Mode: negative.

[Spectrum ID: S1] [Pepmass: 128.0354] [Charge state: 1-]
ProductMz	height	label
85.030	10000	C4H5O2- (HNCO lost)
58.030	9253	C2H4NO- (C3H2O2 lost)
58.994	6704
74.025	3762	C2H4NO2- (C3H2O lost)
86.025	3108	C3H4NO2- (C2H2O lost)
41.998	2656	CNO- (C4H6O2 lost)
128.036	2646	C5H6NO3- (precursor)
60.945	2444
Result: Composition C5H6NO3-; not identified further. Elutes at 5.2 min. Energy setting: 30.

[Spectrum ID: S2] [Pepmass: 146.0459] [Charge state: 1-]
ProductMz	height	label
102.056	10000	C4H8NO2- (CO2 lost)
128.035	5859	C5H6NO3- (H2O lost)
146.046	5220	C5H8NO4- (precursor)
Result: Composition C5H8NO4-; not identified further. Likely class: Carboxylic acids and derivatives. Elutes at 5.2 min. Energy setting: 30.

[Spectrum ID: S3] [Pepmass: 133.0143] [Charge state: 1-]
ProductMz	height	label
115.004	10000	C4H3O4- (H2O lost)
88.040	7847
133.014	4045	C4H5O5- (precursor)
71.014	3574	C3H3O2- (CH2O3 lost)
72.993	693	C2HO3- (C2H4O2 lost)
89.024	602	C3H5O3- (CO2 lost)
114.020	519
116.007	402
Result: Composition C4H5O5-; not identified further. Elutes at 5.3 min. Energy setting: 30.

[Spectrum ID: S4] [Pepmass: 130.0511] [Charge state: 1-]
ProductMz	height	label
130.051	10000	C5H8NO3- (precursor)
85.030	4512	C4H5O2- (CH3NO lost)
58.994	2246
58.030	1845	C2H4NO- (C3H4O2 lost)
73.030	1832	C3H5O2- (C2H3NO lost)
112.040	1502	C5H6NO2- (H2O lost)
Result: Composition C5H8NO3-; not identified further. Elutes at 5.3 min. Energy setting: 30.

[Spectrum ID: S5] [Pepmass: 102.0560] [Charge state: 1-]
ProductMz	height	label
102.056	10000	C4H8NO2- (precursor)
57.034	7007	C3H5O- (CH3NO lost)
59.014	2369	C2H3O2- (C2H5N lost)
73.029	2123	C3H5O2- (CH3N lost)
58.030	856	C2H4NO- (C2H4O lost)
Result: Likely formula C4H9NO2 ([M-H]-, ion C4H8NO2-). Elutes at 5.3 min. Energy setting: 30.

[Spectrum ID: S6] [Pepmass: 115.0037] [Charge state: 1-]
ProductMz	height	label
71.014	10000	C3H3O2- (CO2 lost)
115.003	1620	C4H3O4- (precursor)
41.999	996
71.050	806
59.014	590	C2H3O2- (C2O2 lost)
97.029	555
74.988	504
43.019	485	C2H3O- (C2O3 lost)
65.965	459
Result: Composition C4H3O4-; not identified further. Elutes at 5.3 min. Energy setting: 30.

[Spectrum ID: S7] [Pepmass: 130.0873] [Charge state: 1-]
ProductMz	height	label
130.087	10000	C6H12NO2- (precursor)
85.029	1250	C4H5O2- (C2H7N lost)
128.035	988
104.960	457
71.014	389	C3H3O2- (C3H9N lost)
Result: Composition C6H12NO2-; not identified further. Elutes at 5.3 min. Energy setting: 30.

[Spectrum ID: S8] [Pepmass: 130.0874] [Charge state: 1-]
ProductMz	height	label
130.087	10000	C6H12NO2- (precursor)
58.030	1559	C2H4NO- (C4H8O lost)
85.030	1113	C4H5O2- (C2H7N lost)
128.036	768
73.029	706	C3H5O2- (C3H7N lost)
41.998	551	CNO- (C5H12O lost)
87.045	544	C4H7O2- (C2H5N lost)
58.994	497
86.062	471	C4H8NO- (C2H4O lost)
86.025	469	C3H4NO2- (C3H8 lost)
62.064	417
Result: Composition C6H12NO2-; not identified further. Likely class: Carboxylic acids and derivatives. Elutes at 5.2 min. Energy setting: 30.

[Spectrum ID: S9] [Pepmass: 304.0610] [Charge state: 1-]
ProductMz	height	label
143.046	10000	C5H7N2O3- (C5H7NO3S lost)
225.051	7891	C9H9N2O5- (CH5NOS lost)
160.007	6885	C5H6NO3S- (C5H8N2O3 lost)
128.035	6216	C5H6NO3- (C5H8N2O3S lost)
224.067	6030	C9H10N3O4- (CH4O2S lost)
234.872	5322
80.965	5273	HO3S-
253.046	5234	C10H9N2O6- (H5NS lost)
165.067	4570	C8H9N2O2- (C2H5NO4S lost)
180.078	4473	C8H10N3O2- (C2H4O4S lost)
74.025	4233	C2H4NO2-
202.079	3303
155.082	3079	C7H11N2O2- (C3H3NO4S lost)
113.036	2615	C4H5N2O2- (C6H9NO4S lost)
179.046	2534	C8H7N2O3- (C2H7NO3S lost)
153.067	2317	C7H9N2O2- (C3H5NO4S lost)
210.088	2235	C9H12N3O3- (CH2O3S lost)
209.057	2115	C9H9N2O4- (CH5NO2S lost)
125.035	2067	C5H5N2O2- (C5H9NO4S lost)
127.051	2054	C5H7N2O2- (C5H7NO4S lost)
181.062	2036	C8H9N2O3- (C2H5NO3S lost)
226.055	1710
Result: Ion formula probably C10H14N3O6S-. Likely class: Carboxylic acids and derivatives. Elutes at 5.3 min. Energy setting: 30.

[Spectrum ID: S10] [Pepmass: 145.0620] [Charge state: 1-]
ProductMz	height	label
102.056	10000	C4H8NO2- (HNCO lost)
128.035	6084	C5H6NO3- (NH3 lost)
66.010	1659
74.964	1423
108.991	1125
68.996	829
74.025	659	C2H4NO2- (C3H5NO lost)
87.009	640	C3H3O3- (C2H6N2 lost)
83.050	605
101.024	580	C4H5O3- (CH4N2 lost)
119.024	493
71.050	432	C4H7O- (CH2N2O2 lost)
Result: Likely formula C5H10N2O3 ([M-H]-, ion C5H9N2O3-). Likely class: Carboxylic acids and derivatives. Elutes at 5.3 min. Energy setting: 30.
Chance of each structure for C5H10N2O3 [M-H]-: Glutamine, NC(=O)CCC(N)C(=O)O (0.23); 4-Ureido-butyric acid, NC(=O)NCCCC(=O)O (0.08); none of these (0.69)

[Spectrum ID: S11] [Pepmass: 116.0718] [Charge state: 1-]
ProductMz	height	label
116.071	10000	C5H10NO2- (precursor)
73.030	4521	C3H5O2- (C2H5N lost)
71.014	4014	C3H3O2- (C2H7N lost)
98.024	1512
89.014	1188
90.010	1009
74.024	904	C2H4NO2- (C3H6 lost)
99.009	899
59.014	898	C2H3O2- (C3H7N lost)
72.045	867	C3H6NO- (C2H4O lost)
57.979	817
110.988	787
103.125	786
Result: Likely formula C5H11NO2 ([M-H]-, ion C5H10NO2-). Elutes at 5.3 min. Energy setting: 30.

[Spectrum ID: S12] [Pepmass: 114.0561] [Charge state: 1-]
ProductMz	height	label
114.056	10000	C5H8NO2- (precursor)
71.014	790	C3H3O2- (C2H5N lost)
68.996	152
85.030	149	C4H5O2- (CH3N lost)
41.999	120	CNO- (C4H8O lost)
66.035	73	C4H4N- (CH4O2 lost)
86.025	65	C3H4NO2- (C2H4 lost)
72.009	63	C2H2NO2- (C3H6 lost)
97.030	62	C5H5O2- (NH3 lost)
71.050	60	C4H7O- (HNCO lost)
70.030	52	C3H4NO- (C2H4O lost)
Result: Composition C5H8NO2-; not identified further. Elutes at 5.3 min. Energy setting: 30.

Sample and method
Acquired on: Thermo Orbitrap Exploris 120
This injection: run type: pooled QC; chromatography: HILIC; ACQUITY UPLC BEH Amide (150 x 2.1 mm, 1.7 μm); material: Tumor cells
Study: Comparative Untargeted Metabolomics of TIGAR-Knockout and Control HT29 CL.16E Cells
